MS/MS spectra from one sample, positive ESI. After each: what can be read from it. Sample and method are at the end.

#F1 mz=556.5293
m=95.0875 i=64
m=124.0876 i=130
m=131.0844 i=45 = C10H11+
m=133.0841 i=36
m=227.1974 i=174
m=240.2696 i=38 = C16H34N+
m=252.2699 i=236
m=268.2614 i=100 = C17H34NO+
m=270.2791 i=198 = C17H36NO+
m=271.2793 i=66
m=284.2953 i=53 = C18H38NO+
m=520.5122 i=119
m=521.5164 i=50
m=538.5173 i=719 = C34H68NO3+ (H2O lost)
m=539.5236 i=211
m=540.5225 i=78
m=554.4287 i=55
m=556.5317 i=1000 = C34H70NO4+ (precursor)
Best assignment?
Ion C34H70NO4+, likely [M+H]+ of C34H69NO4; structure open. Class: Sphingolipids. Estimated probability 0.94. RT = 558 s

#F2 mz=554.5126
m=87.0441 i=139 = C4H7O2+
m=124.0872 i=113
m=177.1165 i=62
m=203.1250 i=58
m=237.2301 i=59
m=252.2672 i=117 = C17H34N+
m=255.2307 i=81 = C16H31O2+
m=264.2675 i=1000 = C18H34N+
m=265.2719 i=131
m=282.2779 i=115 = C18H36NO+
m=312.2518 i=63 = C18H34NO3+
m=506.5015 i=116
m=518.4928 i=132 = C34H64NO2+ (2 H2O lost)
m=519.4915 i=113
m=536.5038 i=519 = C34H66NO3+ (H2O lost)
m=537.5136 i=263
m=538.5241 i=127
m=551.6426 i=65
Which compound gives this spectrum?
Ion C34H68NO4+, likely [M+H]+ of C34H67NO4; structure open. Estimated probability 0.93. RT = 571 s

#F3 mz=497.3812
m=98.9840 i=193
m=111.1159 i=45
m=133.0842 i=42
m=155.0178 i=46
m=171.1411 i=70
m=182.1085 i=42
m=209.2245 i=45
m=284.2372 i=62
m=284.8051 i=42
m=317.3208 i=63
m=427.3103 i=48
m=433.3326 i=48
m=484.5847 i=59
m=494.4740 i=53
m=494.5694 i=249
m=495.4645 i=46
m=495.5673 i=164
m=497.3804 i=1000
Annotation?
No confident match or formula. RT = 518 s

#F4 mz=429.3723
m=151.0588 i=58
m=151.0773 i=78
m=151.1470 i=86 = C11H19+
m=163.1107 i=92 = C11H15O+
m=165.0915 i=696 = C10H13O2+
m=166.0933 i=201
m=167.0702 i=177
m=177.0899 i=96 = C11H13O2+
m=178.0959 i=55
m=191.1079 i=108
m=193.1172 i=54
m=201.1313 i=68
m=203.1040 i=141
m=221.1206 i=94
m=233.1522 i=118 = C15H21O2+ (C14H28 lost)
m=247.1688 i=70 = C16H23O2+ (C13H26 lost)
m=427.3053 i=312
m=429.3750 i=1000 = C29H49O2+ (precursor)
Annotation?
Composition C29H49O2+; not identified further. Estimated probability 0.98. RT = 546 s

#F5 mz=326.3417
m=85.1005 i=115 = C6H13+
m=87.0417 i=44
m=200.7758 i=57
m=203.0923 i=64
m=257.1472 i=40
m=283.0971 i=34
m=284.2946 i=1000 = C18H38NO+ (C3H6 lost)
m=285.2976 i=269
m=326.3415 i=939 = C21H44NO+ (precursor)
Best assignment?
Composition C21H44NO+; not identified further. Estimated probability 0.98. RT = 506 s

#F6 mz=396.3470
m=81.0658 i=21
m=86.0954 i=530 = C5H12N+
m=87.1011 i=49
m=95.0838 i=21
m=132.1012 i=1000 = C6H14NO2+
m=133.1065 i=82
m=145.1022 i=20
m=150.0978 i=30
m=165.1558 i=17
m=177.1617 i=32
m=227.2018 i=28
m=247.2445 i=31
m=266.2539 i=17
m=350.3399 i=62 = C23H44NO+ (CH2O2 lost)
m=351.3513 i=37
m=379.3354 i=25
m=385.7627 i=20
m=396.3479 i=287 = C24H46NO3+ (precursor)
Identity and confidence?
C24H45NO3, seen as [M+H]+: FA 18:1 amide of leucine. RT = 459 s

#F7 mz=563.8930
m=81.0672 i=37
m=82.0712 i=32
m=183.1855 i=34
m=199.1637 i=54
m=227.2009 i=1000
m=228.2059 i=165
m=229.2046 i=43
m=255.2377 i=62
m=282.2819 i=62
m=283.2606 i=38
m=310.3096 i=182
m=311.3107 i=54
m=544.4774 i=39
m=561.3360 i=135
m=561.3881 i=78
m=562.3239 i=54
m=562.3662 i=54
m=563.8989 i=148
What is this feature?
No annotation. RT = 521 s

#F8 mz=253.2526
m=81.0693 i=191 = C6H9+ (C11H24O lost)
m=83.0843 i=53 = C6H11+ (C11H22O lost)
m=85.0655 i=17
m=95.0850 i=110 = C7H11+ (C10H22O lost)
m=97.1004 i=87 = C7H13+ (C10H20O lost)
m=109.1018 i=80 = C8H13+ (C9H20O lost)
m=110.1028 i=20
m=111.1163 i=44 = C8H15+ (C9H18O lost)
m=123.1160 i=166 = C9H15+ (C8H18O lost)
m=125.1314 i=18
m=137.1309 i=27
m=141.1271 i=624 = C9H17O+ (C8H16 lost)
m=142.1314 i=28
m=151.1485 i=45 = C11H19+ (C6H14O lost)
m=169.1580 i=39 = C11H21O+ (C6H12 lost)
m=235.2415 i=138 = C17H31+ (H2O lost)
m=236.2453 i=26
m=253.2526 i=1000 = C17H33O+ (precursor)
Annotation?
Composition C17H33O+; not identified further. Estimated probability 1.00. RT = 397 s

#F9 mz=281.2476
m=79.0537 i=117 = C6H7+
m=81.0695 i=383 = C6H9+
m=83.0849 i=234 = C6H11+ (C12H22O2 lost)
m=95.0851 i=266 = C7H11+ (C11H22O2 lost)
m=97.1006 i=307 = C7H13+ (C11H20O2 lost)
m=107.0852 i=200 = C8H11+ (C10H22O2 lost)
m=109.1005 i=241 = C8H13+ (C10H20O2 lost)
m=111.1166 i=104 = C8H15+ (C10H18O2 lost)
m=121.1000 i=89 = C9H13+ (C9H20O2 lost)
m=123.1168 i=288 = C9H15+ (C9H18O2 lost)
m=133.1009 i=84
m=141.1271 i=1000 = C9H17O+ (C9H16O lost)
m=142.1304 i=115
m=235.2422 i=87 = C17H31+ (CH2O2 lost)
m=245.2255 i=214 = C18H29+ (2 H2O lost)
m=253.2523 i=318 = C17H33O+ (CO lost)
m=263.2353 i=158 = C18H31O+ (H2O lost)
m=281.2483 i=299 = C18H33O2+ (precursor)
What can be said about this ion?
Composition C18H33O2+; not identified further. Estimated probability 1.00. RT = 397 s

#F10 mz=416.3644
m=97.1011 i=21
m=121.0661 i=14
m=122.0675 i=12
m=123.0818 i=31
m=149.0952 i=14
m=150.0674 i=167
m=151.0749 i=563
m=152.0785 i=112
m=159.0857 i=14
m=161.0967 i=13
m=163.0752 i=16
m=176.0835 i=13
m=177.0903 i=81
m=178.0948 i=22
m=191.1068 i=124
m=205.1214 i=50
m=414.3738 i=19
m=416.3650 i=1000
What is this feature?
Unknown. RT = 565 s

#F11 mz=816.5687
m=87.0421 i=13
m=89.0596 i=13
m=99.0802 i=14
m=127.1118 i=19
m=133.0872 i=19
m=143.1060 i=21
m=157.1225 i=15
m=171.1379 i=1000 = C10H19O2+
m=172.1417 i=128
m=173.1379 i=16
m=199.1708 i=18
m=215.1625 i=20
m=255.2337 i=12
m=303.2144 i=20
m=757.4400 i=17
m=812.4551 i=17
m=814.5434 i=12
m=816.5682 i=717 = C40H82NO15+ (precursor)
Identity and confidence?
Ion C40H82NO15+, likely [M+NH4]+ of C40H78O15; structure open. Estimated probability 0.98. RT = 420 s.
Ranked candidates for C40H78O15 [M+NH4]+: CCCCCCCC(=O)OCCOCCOCCOCCOCCOCCOCCOCCOCCOCCOCCOCCOC(=O)CCCCCCC: 43%; CCCCCCCCCC(=O)OCCOCCOCCOCCOCCOCCOCCOCCOCCOCCOCCOCCOC(=O)CCCCC: 12%; CCCCC(CC)C(=O)OCCOCCOCCOCCOCCOCCOCCOCCOCCOCCOCCOCCOC(=O)C(CC)CCCC: 11%; CCCCCCCC(=O)OCCOCCOCCOCCOCCOCCOCCOCCOCCOCCOCCOCCOC(=O)C(CC)CCCC: 9%; something else: 25%

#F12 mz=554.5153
m=81.0714 i=173
m=87.0430 i=146 = C4H7O2+
m=97.0644 i=107 = C6H9O+
m=124.0863 i=215
m=252.2651 i=266
m=255.2327 i=110 = C16H31O2+
m=264.2687 i=927 = C18H34N+
m=265.2734 i=332
m=282.2769 i=312 = C18H36NO+
m=284.2919 i=98
m=312.2951 i=161
m=506.4984 i=185
m=518.4906 i=454 = C34H64NO2+ (2 H2O lost)
m=519.5038 i=117
m=536.5032 i=1000 = C34H66NO3+ (H2O lost)
m=537.5065 i=422
m=538.5203 i=205
m=540.5266 i=115
What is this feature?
Ion C34H68NO4+, likely [M+H]+ of C34H67NO4; structure open. Estimated probability 0.94. RT = 570 s

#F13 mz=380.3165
m=79.0546 i=95 = C6H7+
m=81.0691 i=57 = C6H9+
m=83.0878 i=82
m=100.0766 i=72
m=117.9010 i=57
m=118.0866 i=141 = C5H12NO2+
m=163.1481 i=111 = C12H19+
m=179.1418 i=98 = C12H19O+
m=188.0621 i=57
m=189.1669 i=100
m=191.1790 i=80 = C14H23+ (C9H19NO3 lost)
m=227.1967 i=100
m=255.2314 i=1000 = C16H31O2+ (C7H11NO lost)
m=256.2379 i=182
m=261.2676 i=136
m=297.1112 i=59
m=311.1925 i=57
m=321.2333 i=93
What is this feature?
Composition C23H42NO3+; not identified further. Estimated probability 0.96. RT = 425 s

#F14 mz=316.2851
m=81.0687 i=52 = C6H9+
m=83.0856 i=35
m=95.0850 i=29
m=97.1005 i=58 = C7H13+
m=107.0842 i=27
m=111.1168 i=41 = C8H15+
m=123.1162 i=72 = C9H15+ (C9H23NO3 lost)
m=133.1008 i=27
m=137.1326 i=30
m=141.1276 i=221 = C9H17O+ (C9H21NO2 lost)
m=149.1319 i=29
m=235.2420 i=32
m=245.2267 i=44 = C18H29+ (H9NO3 lost)
m=253.2529 i=90 = C17H33O+ (CH5NO2 lost)
m=263.2368 i=67 = C18H31O+ (2 H2O + NH3 lost)
m=281.2476 i=125 = C18H33O2+ (H2O + NH3 lost)
m=299.2579 i=1000 = C18H35O3+ (NH3 lost)
m=300.2619 i=192
Which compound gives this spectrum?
Composition C18H38NO3+; not identified further. Estimated probability 1.00. RT = 396 s

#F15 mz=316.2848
m=81.0698 i=36
m=83.0855 i=39
m=95.0839 i=30
m=97.1001 i=36
m=107.0839 i=25
m=109.0991 i=35
m=111.1173 i=28
m=123.1162 i=47 = C9H15+ (C9H23NO3 lost)
m=141.1271 i=164 = C9H17O+ (C9H21NO2 lost)
m=142.1294 i=22
m=245.2267 i=34
m=253.2533 i=78 = C17H33O+ (CH5NO2 lost)
m=263.2369 i=66 = C18H31O+ (2 H2O + NH3 lost)
m=281.2456 i=98 = C18H33O2+ (H2O + NH3 lost)
m=282.2501 i=22
m=299.2578 i=1000 = C18H35O3+ (NH3 lost)
m=300.2624 i=206
m=301.2642 i=16
Which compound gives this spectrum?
Composition C18H38NO3+; not identified further. Estimated probability 1.00. RT = 398 s

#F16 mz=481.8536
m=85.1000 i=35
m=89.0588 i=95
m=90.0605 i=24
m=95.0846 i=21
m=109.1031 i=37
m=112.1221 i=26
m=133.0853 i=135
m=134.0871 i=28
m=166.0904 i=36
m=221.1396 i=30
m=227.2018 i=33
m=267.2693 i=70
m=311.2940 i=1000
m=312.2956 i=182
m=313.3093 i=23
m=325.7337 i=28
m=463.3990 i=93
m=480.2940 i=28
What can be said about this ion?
No annotation. RT = 475 s

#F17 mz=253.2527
m=81.0686 i=113
m=83.0862 i=42 = C6H11+ (C11H22O lost)
m=95.0845 i=71 = C7H11+ (C10H22O lost)
m=97.1006 i=86 = C7H13+ (C10H20O lost)
m=109.1002 i=93 = C8H13+ (C9H20O lost)
m=111.1160 i=42 = C8H15+ (C9H18O lost)
m=123.1162 i=183 = C9H15+ (C8H18O lost)
m=137.1324 i=37 = C10H17+ (C7H16O lost)
m=139.1474 i=15
m=141.1269 i=602 = C9H17O+ (C8H16 lost)
m=142.1321 i=42
m=151.1493 i=24
m=165.1634 i=29 = C12H21+ (C5H12O lost)
m=169.1571 i=51
m=179.1811 i=16
m=235.2417 i=101 = C17H31+ (H2O lost)
m=236.2409 i=28
m=253.2516 i=1000 = C17H33O+ (precursor)
Identity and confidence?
Composition C17H33O+; not identified further. Estimated probability 1.00. RT = 398 s

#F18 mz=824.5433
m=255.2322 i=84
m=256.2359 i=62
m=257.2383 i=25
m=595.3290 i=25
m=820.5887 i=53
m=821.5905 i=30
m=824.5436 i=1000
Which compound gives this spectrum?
No annotation. RT = 409 s

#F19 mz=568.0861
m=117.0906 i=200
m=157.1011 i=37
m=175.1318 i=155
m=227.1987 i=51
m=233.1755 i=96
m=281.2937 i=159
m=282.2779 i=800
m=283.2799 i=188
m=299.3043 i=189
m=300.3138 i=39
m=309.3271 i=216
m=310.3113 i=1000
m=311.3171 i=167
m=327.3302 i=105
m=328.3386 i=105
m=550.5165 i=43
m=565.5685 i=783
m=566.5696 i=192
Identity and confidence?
Unassigned. RT = 550 s

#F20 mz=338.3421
m=81.0698 i=37 = C6H9+
m=83.0853 i=49 = C6H11+
m=97.0996 i=88
m=109.1001 i=38 = C8H13+
m=111.1174 i=25 = C8H15+
m=114.0919 i=82 = C6H12NO+
m=123.1163 i=28 = C9H15+
m=125.1307 i=25
m=135.1149 i=30
m=142.1243 i=30
m=184.1688 i=40 = C11H22NO+ (C11H22 lost)
m=212.2033 i=31
m=226.2150 i=30 = C14H28NO+ (C8H16 lost)
m=254.2461 i=29 = C16H32NO+ (C6H12 lost)
m=303.3031 i=46 = C22H39+ (H2O + NH3 lost)
m=321.3159 i=182 = C22H41O+ (NH3 lost)
m=322.3201 i=34
m=338.3425 i=1000 = C22H44NO+ (precursor)
What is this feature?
Ion C22H44NO+, likely [M+H]+ of C22H43NO; structure open. Class: Fatty Acyls. Estimated probability 0.95. RT = 501 s

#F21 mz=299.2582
m=81.0695 i=87 = C6H9+
m=83.0851 i=87 = C6H11+
m=95.0851 i=63 = C7H11+
m=97.1007 i=115 = C7H13+
m=107.0848 i=48 = C8H11+ (C10H24O3 lost)
m=109.1007 i=53 = C8H13+ (C10H22O3 lost)
m=111.1164 i=83 = C8H15+ (C10H20O3 lost)
m=123.1165 i=104 = C9H15+ (C9H20O3 lost)
m=125.1317 i=48 = C9H17+ (C9H18O3 lost)
m=141.1273 i=323 = C9H17O+ (C9H18O2 lost)
m=179.1426 i=42
m=245.2265 i=123 = C18H29+ (3 H2O lost)
m=253.2526 i=223 = C17H33O+ (CH2O2 lost)
m=254.2554 i=38
m=263.2371 i=188 = C18H31O+ (2 H2O lost)
m=281.2475 i=220 = C18H33O2+ (H2O lost)
m=282.2514 i=37
m=299.2583 i=1000 = C18H35O3+ (precursor)
Identity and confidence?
Composition C18H35O3+; not identified further. Class: Fatty Acyls. Estimated probability 1.00. RT = 397 s

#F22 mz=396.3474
m=79.0531 i=21 = C6H7+
m=83.0844 i=22 = C6H11+
m=86.0954 i=477 = C5H12N+
m=93.0688 i=19 = C7H9+
m=95.0839 i=29
m=97.1016 i=29 = C7H13+
m=121.1017 i=27 = C9H13+
m=125.0993 i=21
m=132.1014 i=1000 = C6H14NO2+
m=133.1014 i=40
m=163.1492 i=22
m=165.1705 i=31
m=210.1362 i=23
m=247.2375 i=33
m=265.2481 i=53
m=350.3432 i=32 = C23H44NO+ (CH2O2 lost)
m=378.3293 i=31
m=396.3459 i=352 = C24H46NO3+ (precursor)
Which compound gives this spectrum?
C24H45NO3, seen as [M+H]+: FA 18:1 amide of leucine. RT = 458 s

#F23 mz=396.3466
m=86.0951 i=827
m=87.0949 i=20
m=95.0861 i=32 = C7H11+
m=99.0786 i=24
m=109.1004 i=20 = C8H13+
m=111.0828 i=28
m=121.1069 i=26
m=132.1011 i=1000 = C6H14NO2+
m=133.0858 i=24
m=133.1076 i=40
m=135.1149 i=45
m=139.1095 i=22
m=151.1446 i=22
m=152.1541 i=20
m=265.2489 i=54
m=350.3399 i=55 = C23H44NO+ (CH2O2 lost)
m=378.3391 i=34
m=396.3489 i=283 = C24H46NO3+ (precursor)
Which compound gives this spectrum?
Lipid FA 18:1 amide of leucine (C24H45NO3, [M+H]+), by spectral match. RT = 461 s

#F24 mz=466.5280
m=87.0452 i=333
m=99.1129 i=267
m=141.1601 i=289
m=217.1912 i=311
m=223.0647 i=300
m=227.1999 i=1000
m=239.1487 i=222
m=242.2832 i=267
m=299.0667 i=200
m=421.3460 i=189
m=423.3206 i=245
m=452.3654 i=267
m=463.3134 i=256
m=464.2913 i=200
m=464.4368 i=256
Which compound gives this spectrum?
Not annotated. RT = 570 s

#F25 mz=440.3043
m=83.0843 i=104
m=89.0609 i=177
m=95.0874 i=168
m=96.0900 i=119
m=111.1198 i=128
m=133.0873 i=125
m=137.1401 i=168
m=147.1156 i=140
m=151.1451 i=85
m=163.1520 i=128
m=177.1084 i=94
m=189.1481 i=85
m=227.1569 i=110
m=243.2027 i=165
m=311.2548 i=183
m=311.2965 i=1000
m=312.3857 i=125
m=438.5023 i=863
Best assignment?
No annotation. RT = 479 s

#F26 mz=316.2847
m=81.0701 i=47 = C6H9+
m=83.0853 i=25
m=95.0849 i=37
m=97.0998 i=31
m=107.0839 i=26
m=109.1007 i=30
m=111.1176 i=19
m=119.0861 i=19
m=123.1167 i=52 = C9H15+ (C9H23NO3 lost)
m=125.1331 i=25
m=141.1268 i=152 = C9H17O+ (C9H21NO2 lost)
m=235.2412 i=22
m=245.2264 i=41 = C18H29+ (H9NO3 lost)
m=253.2517 i=85 = C17H33O+ (CH5NO2 lost)
m=263.2373 i=73 = C18H31O+ (2 H2O + NH3 lost)
m=281.2477 i=113 = C18H33O2+ (H2O + NH3 lost)
m=299.2580 i=1000 = C18H35O3+ (NH3 lost)
m=300.2615 i=224
What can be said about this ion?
Composition C18H38NO3+; not identified further. Estimated probability 1.00. RT = 397 s

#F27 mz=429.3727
m=153.0912 i=31 = C9H13O2+
m=163.1106 i=111 = C11H15O+
m=165.0897 i=501 = C10H13O2+
m=166.0996 i=83 = C10H14O2+•
m=167.0637 i=36
m=175.1108 i=49 = C12H15O+
m=177.0925 i=62
m=191.1065 i=103 = C12H15O2+
m=201.1289 i=45
m=204.1153 i=32
m=205.1237 i=83
m=219.1388 i=106 = C14H19O2+
m=233.1546 i=30 = C15H21O2+ (C14H28 lost)
m=303.2235 i=32
m=411.3614 i=58 = C29H47O+ (H2O lost)
m=427.3034 i=136
m=427.3549 i=34
m=429.3729 i=1000 = C29H49O2+ (precursor)
What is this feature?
Best ion formula, uncertain: C29H49O2+. Estimated probability 0.82. RT = 547 s

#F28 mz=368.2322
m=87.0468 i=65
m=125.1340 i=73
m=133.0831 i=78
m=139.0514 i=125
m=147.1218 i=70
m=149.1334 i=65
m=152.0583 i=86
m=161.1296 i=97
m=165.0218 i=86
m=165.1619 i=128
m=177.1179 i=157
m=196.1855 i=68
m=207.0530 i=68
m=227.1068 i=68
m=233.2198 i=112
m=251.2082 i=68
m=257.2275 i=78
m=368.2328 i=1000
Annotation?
No annotation. RT = 448 s

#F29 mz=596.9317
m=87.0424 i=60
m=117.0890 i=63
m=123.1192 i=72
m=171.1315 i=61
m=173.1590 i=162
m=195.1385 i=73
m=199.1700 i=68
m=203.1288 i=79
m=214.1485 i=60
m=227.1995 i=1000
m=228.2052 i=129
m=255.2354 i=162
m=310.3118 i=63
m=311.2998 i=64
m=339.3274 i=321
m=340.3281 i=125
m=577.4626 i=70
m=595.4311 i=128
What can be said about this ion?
No annotation. RT = 517 s

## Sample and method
Species: Homo sapiens
Mass spectrometer: maXis
Study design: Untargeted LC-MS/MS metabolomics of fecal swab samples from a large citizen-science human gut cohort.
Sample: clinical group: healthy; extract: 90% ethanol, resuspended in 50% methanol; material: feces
Study: AmericanGut3K dataset
Keywords: Fecal
MassIVE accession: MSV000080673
